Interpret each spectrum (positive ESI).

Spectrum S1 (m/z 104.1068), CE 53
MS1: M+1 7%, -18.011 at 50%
104.1073:100[C5H14NO+ (precursor)] 60.0812:46[C3H10N+ protonated trimethylamine] 58.0656:28[C3H8N+ dimethyliminium] 59.0734:4
What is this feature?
Best structure, with high confidence: Choline, C[N+](C)(C)CCO (C5H14NO, [M]+). Confidence 0.92. It comes off at 1857 s.
Structure candidates for C5H14NO [M]+, most likely first: 0.92 Choline, C[N+](C)(C)CCO | 0.08 not listed

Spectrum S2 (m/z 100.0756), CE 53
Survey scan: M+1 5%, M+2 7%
60.0449:100[C2H6NO+ (loss of C3H4)] 58.0292:13[C2H4NO+ (loss of C3H6)] 66.9399:10 59.0326:9 58.0262:8
What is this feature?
Composition C5H10NO+; not identified further. Confidence 0.99. It comes off at 1857 s.

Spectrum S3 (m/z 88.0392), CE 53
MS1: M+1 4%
71.0131:100[C3H3O2+ (loss of NH3)] 88.0395:20[C3H6NO2+ (precursor)] 70.0656:10 58.0656:8
Identity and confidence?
Composition C3H6NO2+; not identified further. Confidence 1.00. It comes off at 1860 s.

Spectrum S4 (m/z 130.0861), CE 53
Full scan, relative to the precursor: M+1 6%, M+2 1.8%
71.0131:100[C3H3O2+ (loss of C3H9N)] 84.0810:71[C5H10N+ (loss of CH2O2)] 113.9640:68
Annotation?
Composition C6H12NO2+; not identified further. Confidence 0.98. It comes off at 1864 s.

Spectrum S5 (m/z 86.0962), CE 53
71.0732:100 86.0968:89[C5H12N+ (precursor)] 58.0656:36[C3H8N+ (loss of C2H4)] 56.0499:25[C3H6N+ (loss of C2H6)] 69.0700:16[C5H9+ (loss of NH3)]
Annotation?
Composition C5H12N+; not identified further. Confidence 1.00. It comes off at 1864 s.

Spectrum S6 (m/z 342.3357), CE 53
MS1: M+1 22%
283.2641:100[C18H35O2+ (loss of C3H9N)] 57.0704:100[C4H9+] 342.3380:91[C21H44NO2+ (precursor)] 55.0546:49[C4H7+] 124.0901:43 106.0152:41
Which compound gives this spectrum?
Composition C21H44NO2+; not identified further. Confidence 0.97. It comes off at 1871 s.
Structure candidates for C21H44NO2 [M]+, most likely first: 0.13 hexadecanoylcholine, CCCCCCCCCCCCCCCC(=O)OCC[N+](C)(C)C | 0.87 not listed

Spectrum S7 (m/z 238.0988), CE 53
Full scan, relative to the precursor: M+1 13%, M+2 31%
125.0157:100[C7H6Cl+ (loss of C6H11NO)] 238.1004:15[C13H17ClNO+ (precursor)] 128.0625:14[C10H8+•] 116.0623:11[C9H8+•] 115.0548:9[C9H7+ (loss of C4H10ClNO)] 89.0391:9[C7H5+ (loss of C6H12ClNO)] 220.0880:6 129.0706:5[C10H9+ (loss of C3H8ClNO)] 153.0704:5 179.0623:5 152.0272:4[C8H7ClN+ (loss of C5H10O)]
Best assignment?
[M+H]+ of C13H16ClNO. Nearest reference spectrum Ketamine, CNC1(c2ccccc2Cl)CCCCC1=O; the fit is partial, so an isomer is as likely. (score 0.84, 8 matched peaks). It comes off at 1878 s.

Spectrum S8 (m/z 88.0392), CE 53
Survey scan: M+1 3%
71.0130:100[C3H3O2+ (loss of NH3)] 88.0395:23[C3H6NO2+ (precursor)] 70.0654:7
What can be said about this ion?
Composition C3H6NO2+; not identified further. Confidence 1.00. It comes off at 1882 s.

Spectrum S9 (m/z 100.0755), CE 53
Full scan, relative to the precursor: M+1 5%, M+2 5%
60.0449:100[C2H6NO+ (loss of C3H4)] 58.0292:20[C2H4NO+ (loss of C3H6)] 59.0325:15 95.9433:11
Annotation?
Composition C5H10NO+; not identified further. Confidence 1.00. It comes off at 1882 s.

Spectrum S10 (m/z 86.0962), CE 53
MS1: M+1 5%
86.0967:100[C5H12N+ (precursor)] 71.0733:93 58.0656:48[C3H8N+ (loss of C2H4)] 56.0500:41[C3H6N+ (loss of C2H6)] 57.0579:12
Identity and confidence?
Composition C5H12N+; not identified further. Confidence 1.00. It comes off at 1885 s.

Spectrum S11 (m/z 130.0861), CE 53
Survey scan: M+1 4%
71.0130:100[C3H3O2+ (loss of C3H9N)] 88.0395:97[C3H6NO2+ (loss of C3H6)] 84.0811:83[C5H10N+ (loss of CH2O2)] 85.0399:34 57.0705:33[C4H9+ (loss of C2H3NO2)] 104.0677:30
What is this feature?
C6H12NO2+; most likely C6H11NO2 as [M+H]+. No structure assigned. Confidence 0.92. It comes off at 1885 s.
Structure candidates for C6H11NO2 [M+H]+, most likely first: 0.09 CC(C)NC(=O)C=CO (in silico) | 0.03 3-propoxyprop-2-enamide, CCCOC=CC(N)=O | 0.03 3-hydroxy-N-propylprop-2-enamide, CCCNC(=O)C=CO | 0.85 not listed

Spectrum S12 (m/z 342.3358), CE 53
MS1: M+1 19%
283.2642:100[C18H35O2+ (loss of C3H9N)] 342.3360:36[C21H44NO2+ (precursor)] 57.0705:29[C4H9+] 231.7610:19 99.9946:19
Identity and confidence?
Composition C21H44NO2+; not identified further. Confidence 0.98. It comes off at 1892 s.

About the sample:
Organism or sample type: Rattus norvegicus
Mass spectrometer: Thermo Q Exactive Orbitrap
Treatment: fluoxetine
Time: 3 weeks treatment
Dose: 15 mg/kg/day
Material: serum
Health: control (group housed)
Sample: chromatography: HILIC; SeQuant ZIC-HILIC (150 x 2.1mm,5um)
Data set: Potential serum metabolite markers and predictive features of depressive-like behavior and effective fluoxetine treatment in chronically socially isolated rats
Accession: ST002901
